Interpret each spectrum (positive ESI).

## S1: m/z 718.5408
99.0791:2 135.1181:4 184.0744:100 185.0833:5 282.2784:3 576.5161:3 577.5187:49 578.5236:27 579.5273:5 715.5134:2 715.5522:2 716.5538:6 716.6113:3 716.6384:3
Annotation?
Composition C39H77NO8P+; not identified further. (p = 0.99). It comes off at 686 s.
Fragment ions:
  577.5187 = C37H69O4+
  184.0744 = C5H15NO4P+
  135.1181 = C10H15+

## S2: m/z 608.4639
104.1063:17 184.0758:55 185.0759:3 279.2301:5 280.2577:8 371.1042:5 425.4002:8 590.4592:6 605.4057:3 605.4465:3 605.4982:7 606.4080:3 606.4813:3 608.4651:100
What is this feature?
Level 3: LPC 24:0 | C32H66NO7P | [M+H]+. It comes off at 686 s.
Fragment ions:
  608.4651 = C32H67NO7P+ (precursor)
  590.4592 = C32H65NO6P+ (loss of H2O)
  425.4002 = C27H53O3+
  184.0758 = C12H10NO+
  104.1063 = C5H14NO+

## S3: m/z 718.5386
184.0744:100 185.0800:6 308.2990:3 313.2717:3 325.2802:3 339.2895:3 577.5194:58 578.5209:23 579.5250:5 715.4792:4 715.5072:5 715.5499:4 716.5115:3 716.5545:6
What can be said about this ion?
Composition C39H77NO8P+; not identified further. Likely class: Glycerophospholipids. (p = 1.00). It comes off at 687 s.
Fragment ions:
  577.5194 = C37H69O4+
  184.0744 = C5H15NO4P+

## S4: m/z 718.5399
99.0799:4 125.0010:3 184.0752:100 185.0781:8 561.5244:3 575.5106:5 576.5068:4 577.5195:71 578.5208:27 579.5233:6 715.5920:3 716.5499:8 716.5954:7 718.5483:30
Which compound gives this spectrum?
Composition C39H77NO8P+; not identified further. (p = 1.00). It comes off at 689 s.
Fragment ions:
  718.5483 = C39H77NO8P+ (precursor)
  577.5195 = C37H69O4+

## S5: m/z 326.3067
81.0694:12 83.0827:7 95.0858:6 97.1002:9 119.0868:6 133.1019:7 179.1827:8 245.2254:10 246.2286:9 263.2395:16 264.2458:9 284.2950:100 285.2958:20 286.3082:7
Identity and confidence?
Composition C20H40NO2+; not identified further. Possibly formed in the source. (p = 1.00). It comes off at 699 s.
Fragment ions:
  284.2950 = C18H38NO+ (loss of C2H2O)
  263.2395 = C18H31O+ (loss of C2H9NO)
  245.2254 = C18H29+ (loss of C2H11NO2)
  133.1019 = C10H13+
  119.0868 = C9H11+
  97.1002 = C7H13+
  95.0858 = C7H11+
  81.0694 = C6H9+

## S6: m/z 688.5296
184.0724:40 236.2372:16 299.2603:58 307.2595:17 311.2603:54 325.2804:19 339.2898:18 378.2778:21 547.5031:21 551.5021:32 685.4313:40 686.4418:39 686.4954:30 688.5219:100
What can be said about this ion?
Formula only (level 4): ion C38H75NO7P+; adduct uncertain. It comes off at 700 s.
Fragment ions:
  688.5219 = C38H75NO7P+ (precursor)
  551.5021 = C35H67O4+
  339.2898 = C21H39O3+
  311.2603 = C19H35O3+
  299.2603 = C18H35O3+
  236.2372 = C16H30N+
  184.0724 = C9H12O4+•

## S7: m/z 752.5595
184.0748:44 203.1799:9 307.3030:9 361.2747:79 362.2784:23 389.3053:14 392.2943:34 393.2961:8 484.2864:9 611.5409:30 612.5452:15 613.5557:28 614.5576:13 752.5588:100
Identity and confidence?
Composition C43H79NO7P+; not identified further. (p = 1.00). It comes off at 701 s.
Fragment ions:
  752.5588 = C43H79NO7P+ (precursor)
  613.5557 = C41H73O3+
  611.5409 = C41H71O3+
  484.2864 = C25H43NO6P+
  389.3053 = C25H41O3+
  361.2747 = C23H37O3+
  307.3030 = C21H39O+
  203.1799 = C15H23+
  184.0748 = C5H15NO4P+

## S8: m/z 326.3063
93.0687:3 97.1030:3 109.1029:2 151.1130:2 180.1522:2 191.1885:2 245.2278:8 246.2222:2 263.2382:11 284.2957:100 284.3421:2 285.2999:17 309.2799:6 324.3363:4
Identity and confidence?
Composition C20H40NO2+; not identified further. (p = 1.00). It comes off at 702 s.
Fragment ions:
  309.2799 = C20H37O2+ (loss of NH3)
  284.2957 = C18H38NO+ (loss of C2H2O)
  263.2382 = C18H31O+ (loss of C2H9NO)
  245.2278 = C18H29+ (loss of C2H11NO2)

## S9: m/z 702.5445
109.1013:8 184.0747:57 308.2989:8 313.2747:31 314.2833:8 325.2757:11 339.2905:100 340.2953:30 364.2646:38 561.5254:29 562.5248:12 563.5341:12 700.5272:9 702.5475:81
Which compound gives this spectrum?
Composition C39H77NO7P+; not identified further. (p = 0.98). It comes off at 704 s.
Fragment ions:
  702.5475 = C39H77NO7P+ (precursor)
  561.5254 = C37H69O3+
  339.2905 = C21H39O3+
  325.2757 = C20H37O3+
  314.2833 = C22H36N+
  313.2747 = C19H37O3+
  184.0747 = C5H15NO4P+
  109.1013 = C8H13+

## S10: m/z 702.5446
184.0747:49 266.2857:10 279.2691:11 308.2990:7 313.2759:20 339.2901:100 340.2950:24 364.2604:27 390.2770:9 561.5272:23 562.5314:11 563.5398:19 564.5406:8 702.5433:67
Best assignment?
Composition C39H77NO7P+; not identified further. (p = 1.00). It comes off at 704 s.
Fragment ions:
  702.5433 = C39H77NO7P+ (precursor)
  563.5398 = C37H71O3+
  561.5272 = C37H69O3+
  390.2770 = C20H41NO4P+
  364.2604 = C18H39NO4P+
  339.2901 = C21H39O3+
  313.2759 = C19H37O3+
  279.2691 = C19H35O+
  266.2857 = C18H36N+
  184.0747 = C5H15NO4P+

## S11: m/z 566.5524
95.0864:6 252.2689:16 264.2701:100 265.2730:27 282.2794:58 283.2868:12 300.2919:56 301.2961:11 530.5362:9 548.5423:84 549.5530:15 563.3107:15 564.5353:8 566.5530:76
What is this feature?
Head-group and chain ions give ceramide: Cer 18:1;O2/18:0, C36H71NO3, [M+H]+. Double-bond positions are not determined. It comes off at 706 s.
Fragment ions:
  566.5530 = C36H72NO3+ (precursor)
  548.5423 = C36H70NO2+ (loss of H2O)
  300.2919 = C18H38NO2+
  282.2794 = C18H36NO+
  264.2701 = C18H34N+
  252.2689 = C17H34N+
  95.0864 = C7H11+

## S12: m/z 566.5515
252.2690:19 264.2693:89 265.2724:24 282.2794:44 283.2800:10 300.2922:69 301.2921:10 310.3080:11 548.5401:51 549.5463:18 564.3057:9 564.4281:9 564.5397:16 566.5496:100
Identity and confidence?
ceramide; Cer 18:1;O2/18:0; C36H71NO3; [M+H]+. Double-bond positions are not determined. It comes off at 707 s.
Fragment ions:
  566.5496 = C36H72NO3+ (precursor)
  548.5401 = C36H70NO2+ (loss of H2O)
  301.2921 = C22H37+
  300.2922 = C18H38NO2+
  282.2794 = C18H36NO+
  264.2693 = C18H34N+
  252.2690 = C17H34N+

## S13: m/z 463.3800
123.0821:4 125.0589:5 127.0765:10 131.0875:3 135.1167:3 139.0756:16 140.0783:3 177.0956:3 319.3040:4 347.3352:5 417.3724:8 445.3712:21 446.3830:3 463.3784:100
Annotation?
Composition C29H51O4+; not identified further. (p = 0.97). It comes off at 709 s.
Fragment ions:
  463.3784 = C29H51O4+ (precursor)
  445.3712 = C29H49O3+ (loss of H2O)
  417.3724 = C28H49O2+ (loss of CH2O2)
  139.0756 = C8H11O2+
  135.1167 = C10H15+
  127.0765 = C7H11O2+
  125.0589 = C7H9O2+
  123.0821 = C8H11O+

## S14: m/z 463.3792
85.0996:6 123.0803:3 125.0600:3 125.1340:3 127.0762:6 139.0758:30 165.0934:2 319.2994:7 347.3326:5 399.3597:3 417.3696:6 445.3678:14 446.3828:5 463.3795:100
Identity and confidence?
Tentative composition C29H51O4+. (p = 0.55). It comes off at 710 s.
Fragment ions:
  463.3795 = C29H51O4+ (precursor)
  445.3678 = C29H49O3+ (loss of H2O)
  347.3326 = C24H43O+
  319.2994 = C22H39O+
  139.0758 = C8H11O2+
  127.0762 = C7H11O2+
  125.1340 = C9H17+
  125.0600 = C7H9O2+
  123.0803 = C8H11O+

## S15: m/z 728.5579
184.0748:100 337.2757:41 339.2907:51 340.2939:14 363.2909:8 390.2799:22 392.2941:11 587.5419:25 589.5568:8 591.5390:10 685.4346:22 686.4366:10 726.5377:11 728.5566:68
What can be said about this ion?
Composition C41H79NO7P+; not identified further. Likely class: Glycerophospholipids. (p = 1.00). It comes off at 715 s.
Fragment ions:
  728.5566 = C41H79NO7P+ (precursor)
  591.5390 = C38H71O4+
  589.5568 = C39H73O3+
  587.5419 = C39H71O3+
  363.2909 = C23H39O3+
  339.2907 = C21H39O3+
  337.2757 = C21H37O3+
  184.0748 = C5H15NO4P+

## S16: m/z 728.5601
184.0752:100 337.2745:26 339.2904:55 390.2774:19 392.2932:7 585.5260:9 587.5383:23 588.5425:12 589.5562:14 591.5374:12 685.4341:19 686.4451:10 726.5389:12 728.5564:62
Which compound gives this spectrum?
Composition C41H79NO7P+; not identified further. Likely class: Glycerophospholipids. (p = 1.00). It comes off at 716 s.
Fragment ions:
  728.5564 = C41H79NO7P+ (precursor)
  591.5374 = C38H71O4+
  589.5562 = C39H73O3+
  587.5383 = C39H71O3+
  585.5260 = C39H69O3+
  339.2904 = C21H39O3+
  337.2745 = C21H37O3+

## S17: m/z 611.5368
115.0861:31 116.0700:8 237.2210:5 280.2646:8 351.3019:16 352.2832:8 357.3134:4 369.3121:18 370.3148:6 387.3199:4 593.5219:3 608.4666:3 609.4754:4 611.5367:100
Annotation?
C36H71N2O5+; most likely C36H70N2O5 as [M+H]+. No structure assigned. Likely class: Carboxylic acids and derivatives. (p = 0.94). It comes off at 717 s.
Fragment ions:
  611.5367 = C36H71N2O5+ (precursor)
  387.3199 = C21H43N2O4+
  369.3121 = C21H41N2O3+
  357.3134 = C20H41N2O3+
  352.2832 = C21H38NO3+
  351.3019 = C21H39N2O2+
  280.2646 = C18H34NO+
  237.2210 = C16H29O+
  116.0700 = C5H10NO2+
  115.0861 = C5H11N2O+
Candidates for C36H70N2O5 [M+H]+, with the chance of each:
  CCCCCCCCCCCCCC(CC(=O)NC(CCCN)C(=O)O)OC(=O)CCCCCCCCCCCC(C)C (in silico) 8%
  CCCCCCCCCCCCCCC(=O)OC(CCCCCCCCCCCCC)CC(=O)NC(CCCN)C(=O)O (in silico) 3%
  CC(C)CCCCCCCCCCCC(=O)OC(CCCCCCCCCCC(C)C)CC(=O)NC(CCCN)C(=O)O (in silico) 3%
  none of these 86%

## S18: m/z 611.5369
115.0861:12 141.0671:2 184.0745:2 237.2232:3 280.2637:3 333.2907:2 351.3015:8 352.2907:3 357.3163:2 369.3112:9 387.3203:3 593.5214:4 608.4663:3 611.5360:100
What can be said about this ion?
C36H71N2O5+; most likely C36H70N2O5 as [M+H]+. No structure assigned. Likely class: Carboxylic acids and derivatives. (p = 0.94). It comes off at 719 s.
Fragment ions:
  611.5360 = C36H71N2O5+ (precursor)
  387.3203 = C21H43N2O4+
  369.3112 = C21H41N2O3+
  351.3015 = C21H39N2O2+
  333.2907 = C21H37N2O+
  280.2637 = C18H34NO+
  237.2232 = C16H29O+
  184.0745 = C9H12O4+•
  141.0671 = C6H9N2O2+
  115.0861 = C5H11N2O+
Candidates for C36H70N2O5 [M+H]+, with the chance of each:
  CCCCCCCCCCCCCC(CC(=O)NC(CCCN)C(=O)O)OC(=O)CCCCCCCCCCCC(C)C (in silico) 8%
  CCCCCCCCCCCCCCC(=O)OC(CCCCCCCCCCCCC)CC(=O)NC(CCCN)C(=O)O (in silico) 3%
  CC(C)CCCCCCCCCCCC(=O)OC(CCCCCCCCCCC(C)C)CC(=O)NC(CCCN)C(=O)O (in silico) 3%
  none of these 86%

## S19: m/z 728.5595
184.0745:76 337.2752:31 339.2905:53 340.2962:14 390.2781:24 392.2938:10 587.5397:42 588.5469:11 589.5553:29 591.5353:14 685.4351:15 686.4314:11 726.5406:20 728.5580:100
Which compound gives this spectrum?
Composition C41H79NO7P+; not identified further. Likely class: Glycerophospholipids. (p = 1.00). It comes off at 730 s.
Fragment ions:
  728.5580 = C41H79NO7P+ (precursor)
  591.5353 = C38H71O4+
  589.5553 = C39H73O3+
  588.5469 = C35H75NO3P+
  587.5397 = C39H71O3+
  339.2905 = C21H39O3+
  337.2752 = C21H37O3+
  184.0745 = C5H15NO4P+

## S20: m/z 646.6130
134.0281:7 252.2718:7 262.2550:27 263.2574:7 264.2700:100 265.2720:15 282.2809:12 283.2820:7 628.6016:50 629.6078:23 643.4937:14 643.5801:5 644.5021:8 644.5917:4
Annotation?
Cer 18:1;O2/24:2, C42H79NO3, [M+H]+; ceramide by its class-specific fragments. It comes off at 730 s.
Fragment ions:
  628.6016 = C42H78NO2+ (loss of H2O)
  282.2809 = C18H36NO+
  264.2700 = C18H34N+
  262.2550 = C18H32N+

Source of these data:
Organism: Mus musculus
MS platform: maXis
Preparation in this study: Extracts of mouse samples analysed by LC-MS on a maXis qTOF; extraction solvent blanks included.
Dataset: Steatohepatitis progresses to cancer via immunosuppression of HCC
Keywords: HCC, NAFLD, NASH
MassIVE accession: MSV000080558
